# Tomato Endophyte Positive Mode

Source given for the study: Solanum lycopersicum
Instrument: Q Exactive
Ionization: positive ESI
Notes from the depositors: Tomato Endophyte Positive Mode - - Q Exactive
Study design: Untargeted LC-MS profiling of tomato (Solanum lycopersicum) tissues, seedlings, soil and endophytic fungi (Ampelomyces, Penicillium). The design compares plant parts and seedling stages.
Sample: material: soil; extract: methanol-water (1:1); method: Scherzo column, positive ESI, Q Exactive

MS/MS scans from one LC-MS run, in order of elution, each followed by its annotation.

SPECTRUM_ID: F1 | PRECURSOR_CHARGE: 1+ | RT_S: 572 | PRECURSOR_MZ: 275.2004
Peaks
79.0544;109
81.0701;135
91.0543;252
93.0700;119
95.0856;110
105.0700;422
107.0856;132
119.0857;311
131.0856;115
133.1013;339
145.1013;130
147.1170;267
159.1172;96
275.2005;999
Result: Ion formula C18H27O2+; adduct and structure open. Class: Fatty Acyls. (p = 1.00).
Assigned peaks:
275.2005: C18H27O2+ (precursor)
159.1172: C12H15+
147.1170: C11H15+
145.1013: C11H13+
133.1013: C10H13+
131.0856: C10H11+
119.0857: C9H11+
107.0856: C8H11+
105.0700: C8H9+
95.0856: C7H11+
93.0700: C7H9+
91.0543: C7H7+
81.0701: C6H9+
79.0544: C6H7+

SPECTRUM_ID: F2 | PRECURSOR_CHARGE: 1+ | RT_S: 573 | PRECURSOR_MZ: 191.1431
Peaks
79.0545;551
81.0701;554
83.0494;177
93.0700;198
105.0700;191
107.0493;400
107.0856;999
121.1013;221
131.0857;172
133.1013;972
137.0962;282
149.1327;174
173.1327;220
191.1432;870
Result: Ion formula C13H19O+; adduct and structure open. (p = 1.00).
Assigned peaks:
191.1432: C13H19O+ (precursor)
173.1327: C13H17+ loss of H2O
149.1327: C11H17+ loss of C2H2O
137.0962: C9H13O+ loss of C4H6
133.1013: C10H13+ loss of C3H6O
131.0857: C10H11+ loss of C3H8O
121.1013: C9H13+ loss of C4H6O
107.0856: C8H11+ loss of C5H8O
107.0493: C7H7O+ loss of C6H12
105.0700: C8H9+ loss of C5H10O
93.0700: C7H9+ loss of C6H10O
83.0494: C5H7O+
81.0701: C6H9+
79.0545: C6H7+

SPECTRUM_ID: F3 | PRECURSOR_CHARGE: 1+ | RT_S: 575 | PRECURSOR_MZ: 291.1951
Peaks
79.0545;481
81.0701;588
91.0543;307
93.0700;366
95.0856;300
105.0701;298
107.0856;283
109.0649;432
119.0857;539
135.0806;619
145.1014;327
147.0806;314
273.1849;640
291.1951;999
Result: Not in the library, but it fragments like 8-[3-oxo-2-[(E)-pent-2-enyl]cyclopenten-1-yl]octanoic acid (CCC=CCC1=C(CCCCCCCC(=O)O)CCC1=O) offset by -2.0157 = -H2. Likely C18H26O3, observed as [M+H]+. Probably two fewer hydrogens (one more ring or double bond); the site is not known. The link is tentative.
Assigned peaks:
291.1951: C18H27O3+ (precursor)
273.1849: C18H25O2+ loss of H2O
147.0806: C10H11O+
145.1014: C11H13+
135.0806: C9H11O+
119.0857: C9H11+
109.0649: C7H9O+
107.0856: C8H11+
105.0701: C8H9+
95.0856: C7H11+
93.0700: C7H9+
91.0543: C7H7+
81.0701: C6H9+
79.0545: C6H7+

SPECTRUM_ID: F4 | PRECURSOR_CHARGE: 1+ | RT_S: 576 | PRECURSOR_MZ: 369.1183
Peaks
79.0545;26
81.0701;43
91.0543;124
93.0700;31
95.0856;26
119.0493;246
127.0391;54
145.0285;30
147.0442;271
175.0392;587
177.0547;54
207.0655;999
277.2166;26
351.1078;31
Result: Ion formula C17H21O9+; adduct and structure open. Class: Cinnamic acids and derivatives. (p = 1.00).
Assigned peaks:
207.0655: C11H11O4+
177.0547: C10H9O3+
175.0392: C10H7O3+
147.0442: C9H7O2+
127.0391: C6H7O3+
119.0493: C8H7O+
91.0543: C7H7+
81.0701: C6H9+

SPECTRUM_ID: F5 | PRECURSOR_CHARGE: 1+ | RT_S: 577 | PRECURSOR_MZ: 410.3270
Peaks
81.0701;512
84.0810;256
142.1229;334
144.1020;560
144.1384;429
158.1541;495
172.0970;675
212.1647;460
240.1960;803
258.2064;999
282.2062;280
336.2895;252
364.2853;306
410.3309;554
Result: Unassigned.

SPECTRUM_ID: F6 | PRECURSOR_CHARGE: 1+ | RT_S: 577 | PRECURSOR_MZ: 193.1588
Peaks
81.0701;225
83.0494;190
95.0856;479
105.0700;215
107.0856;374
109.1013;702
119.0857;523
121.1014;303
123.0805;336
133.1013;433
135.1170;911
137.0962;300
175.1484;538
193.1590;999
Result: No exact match. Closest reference: b-Caryophyllene oxide, C=C1CCC2OC2(C)CCC2C1CC2(C)C ([M+H]+ 221.1900), shifted by -28.0313 (-C2H4). Likely C13H20O, observed as [M+H]+. The scaffold is a hypothesis.
Assigned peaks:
193.1590: C13H21O+ (precursor)
175.1484: C13H19+ loss of H2O
137.0962: C9H13O+ loss of C4H8
135.1170: C10H15+ loss of C3H6O
133.1013: C10H13+ loss of C3H8O
123.0805: C8H11O+ loss of C5H10
121.1014: C9H13+ loss of C4H8O
119.0857: C9H11+ loss of C4H10O
109.1013: C8H13+ loss of C5H8O
107.0856: C8H11+ loss of C5H10O
105.0700: C8H9+ loss of C5H12O
95.0856: C7H11+ loss of C6H10O
83.0494: C5H7O+
81.0701: C6H9+

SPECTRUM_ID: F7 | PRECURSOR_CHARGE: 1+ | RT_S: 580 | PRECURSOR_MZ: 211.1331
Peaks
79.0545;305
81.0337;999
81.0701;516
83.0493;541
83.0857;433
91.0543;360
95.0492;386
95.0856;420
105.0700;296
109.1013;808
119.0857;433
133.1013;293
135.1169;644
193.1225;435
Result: Ion formula C12H19O3+; adduct and structure open. (p = 1.00).
Assigned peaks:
193.1225: C12H17O2+ loss of H2O
135.1169: C10H15+ loss of C2H4O3
133.1013: C10H13+ loss of C2H6O3
119.0857: C9H11+ loss of C3H8O3
109.1013: C8H13+
105.0700: C8H9+
95.0856: C7H11+
95.0492: C6H7O+
91.0543: C7H7+
83.0857: C6H11+
83.0493: C5H7O+
81.0701: C6H9+
81.0337: C5H5O+
79.0545: C6H7+

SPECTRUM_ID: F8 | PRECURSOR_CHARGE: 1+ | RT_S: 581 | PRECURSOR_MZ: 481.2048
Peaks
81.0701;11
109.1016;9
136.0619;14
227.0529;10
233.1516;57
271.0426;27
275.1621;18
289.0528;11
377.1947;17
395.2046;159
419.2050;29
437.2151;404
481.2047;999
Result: Ion C22H34NaO10+, likely [M+Na]+ of C22H34O10; structure open. (p = 0.97).
Assigned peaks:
481.2047: C22H34NaO10+ (precursor)
437.2151: C21H34NaO8+ loss of CO2
419.2050: C21H32NaO7+ loss of CH2O3
395.2046: C19H32NaO7+ loss of C3H2O3
275.1621: C15H24NaO3+
271.0426: C9H12NaO8+
233.1516: C13H22NaO2+
Possible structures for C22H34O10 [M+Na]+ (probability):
CC1=CC(=O)CC(C)(C)C1CCC(C)OC1OC(COC(=O)CC(=O)O)C(O)C(O)C1O 0.35
something else 0.65

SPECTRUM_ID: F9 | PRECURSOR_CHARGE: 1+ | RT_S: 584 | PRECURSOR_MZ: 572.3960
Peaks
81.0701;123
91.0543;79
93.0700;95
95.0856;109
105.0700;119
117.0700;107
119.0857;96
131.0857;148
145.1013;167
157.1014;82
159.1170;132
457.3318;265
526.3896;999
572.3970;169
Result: Ion formula C34H54NO6+; adduct and structure open. (p = 0.93).
Assigned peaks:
572.3970: C34H54NO6+ (precursor)
526.3896: C33H52NO4+ loss of CH2O2
457.3318: C29H45O4+
159.1170: C12H15+
157.1014: C12H13+
145.1013: C11H13+
131.0857: C10H11+
119.0857: C9H11+
117.0700: C9H9+
105.0700: C8H9+
95.0856: C7H11+
93.0700: C7H9+
91.0543: C7H7+
81.0701: C6H9+

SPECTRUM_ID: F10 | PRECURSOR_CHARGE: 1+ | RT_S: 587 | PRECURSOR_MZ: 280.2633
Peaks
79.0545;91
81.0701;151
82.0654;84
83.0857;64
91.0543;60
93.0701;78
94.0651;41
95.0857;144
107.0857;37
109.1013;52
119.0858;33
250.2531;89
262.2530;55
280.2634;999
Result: Ion formula C18H34NO+; adduct and structure open. (p = 0.98).
Assigned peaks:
280.2634: C18H34NO+ (precursor)
262.2530: C18H32N+ loss of H2O
250.2531: C17H32N+ loss of CH2O
119.0858: C9H11+
109.1013: C8H13+
107.0857: C8H11+
95.0857: C7H11+
94.0651: C6H8N+
93.0701: C7H9+
91.0543: C7H7+
83.0857: C6H11+
82.0654: C5H8N+
81.0701: C6H9+
79.0545: C6H7+

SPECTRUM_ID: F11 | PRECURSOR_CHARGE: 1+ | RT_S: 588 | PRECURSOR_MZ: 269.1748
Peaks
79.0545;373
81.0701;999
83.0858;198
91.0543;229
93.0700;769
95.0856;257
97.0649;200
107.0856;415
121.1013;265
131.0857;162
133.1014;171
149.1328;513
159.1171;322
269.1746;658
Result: Ion formula C15H25O4+; adduct and structure open. (p = 1.00).
Assigned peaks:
269.1746: C15H25O4+ (precursor)
159.1171: C12H15+
149.1328: C11H17+
133.1014: C10H13+
131.0857: C10H11+
121.1013: C9H13+
107.0856: C8H11+
97.0649: C6H9O+
95.0856: C7H11+
93.0700: C7H9+
91.0543: C7H7+
83.0858: C6H11+
81.0701: C6H9+
79.0545: C6H7+

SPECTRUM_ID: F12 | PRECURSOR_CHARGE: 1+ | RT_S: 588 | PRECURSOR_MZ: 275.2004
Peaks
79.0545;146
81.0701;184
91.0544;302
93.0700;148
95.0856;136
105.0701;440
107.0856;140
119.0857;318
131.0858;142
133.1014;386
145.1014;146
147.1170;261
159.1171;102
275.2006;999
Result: Ion formula C18H27O2+; adduct and structure open. Class: Fatty Acyls. (p = 1.00).
Assigned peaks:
275.2006: C18H27O2+ (precursor)
159.1171: C12H15+
147.1170: C11H15+
145.1014: C11H13+
133.1014: C10H13+
131.0858: C10H11+
119.0857: C9H11+
107.0856: C8H11+
105.0701: C8H9+
95.0856: C7H11+
93.0700: C7H9+
91.0544: C7H7+
81.0701: C6H9+
79.0545: C6H7+
